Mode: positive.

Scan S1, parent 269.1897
69.071   0.04 <C5H9+>
81.070   0.06 <C6H9+>
95.086   0.12 <C7H11+>
105.070   0.05 <C8H9+>
107.086   0.06 <C8H11+>
121.101   0.05 <C9H13+>
133.101   0.06 <C10H13+>
143.085   0.05 <C11H11+>
145.101   0.07 <C11H13+>
149.096   0.05 <C10H13O+>
157.101   0.06 <C12H13+>
159.117   0.08 <C12H15+>
169.101   0.04 <C13H13+>
175.112   0.09 <C12H15O+ (C7H10 lost)>
181.101   0.08 <C14H13+ (C5H12O lost)>
187.148   0.04 <C14H19+ (C5H6O lost)>
189.127   0.07 <C13H17O+ (C6H8 lost)>
195.117   0.06 <C15H15+ (C4H10O lost)>
209.133   0.07 <C16H17+ (C3H8O lost)>
213.128   0.06 <C15H17O+ (C4H8 lost)>
251.180   0.18 <C19H23+ (H2O lost)>
269.190   1.00 <precursor>
Annotation: The ion is C19H25O+. Observed at 239 s.

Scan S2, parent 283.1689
81.071   0.05 <C6H9+>
95.086   0.10 <C7H11+>
107.086   0.07 <C8H11+>
119.086   0.06 <C9H11+>
131.050   0.05 <C9H7O+>
131.086   0.14 <C10H11+>
143.086   0.10 <C11H11+>
145.102   0.06 <C11H13+>
147.117   0.06 <C11H15+>
155.086   0.07 <C12H11+>
157.101   0.07 <C12H13+>
159.117   0.04 <C12H15+>
169.101   0.07 <C13H13+>
181.101   0.07 <C14H13+>
189.091   0.18 <C12H13O2+ (C7H10 lost)>
195.117   0.09 <C15H15+ (C4H8O2 lost)>
203.107   0.06 <C13H15O2+ (C6H8 lost)>
213.091   0.11 <C14H13O2+ (C5H10 lost)>
227.106   0.07 <C15H15O2+ (C4H8 lost)>
237.163   0.32 <C18H21+ (CH2O2 lost)>
241.122   0.05 <C16H17O2+ (C3H6 lost)>
283.169   1.00 <precursor>
Annotation: The ion is C19H23O2+. Observed at 240 s.

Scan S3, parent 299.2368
81.071   0.11 <C6H9+>
95.086   0.15 <C7H11+>
107.086   0.09 <C8H11+>
109.102   0.15 <C8H13+>
121.101   0.15 <C9H13+>
133.101   0.10 <C10H13+>
135.117   0.12 <C10H15+>
147.117   0.14 <C11H15+>
149.133   0.08 <C11H17+>
159.117   0.15 <C12H15+>
161.133   0.11 <C12H17+>
171.117   0.09 <C13H15+>
173.132   0.09 <C13H17+>
185.133   0.15 <C14H17+>
187.148   0.08 <C14H19+>
199.148   0.09 <C15H19+>
201.164   0.14 <C15H21+ (C6H10O lost)>
241.195   0.11 <C18H25+ (C3H6O lost)>
271.242   0.13 <C20H31+ (CO lost)>
281.226   0.61 <C21H29+ (H2O lost)>
282.229   0.08
299.237   1.00 <precursor>
Annotation: The ion is C21H31O+. Observed at 240 s.

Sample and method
Organism or sample type: Rattus norvegicus
Instrument: Q Exactive
This injection: method: C18 reverse phase, positive mode, Q Exactive; latitude and longitude as deposited: 42.06 N, 87.67 W; time: time point 3; material: feces; strain: Sprague Dawley; extract: methanol-water methanol-water (1:1); sleep: sleep deprivation; treatment: prebiotic diet (GOS and polydextrose)
Study: ONR Primary - Stool and Plasma
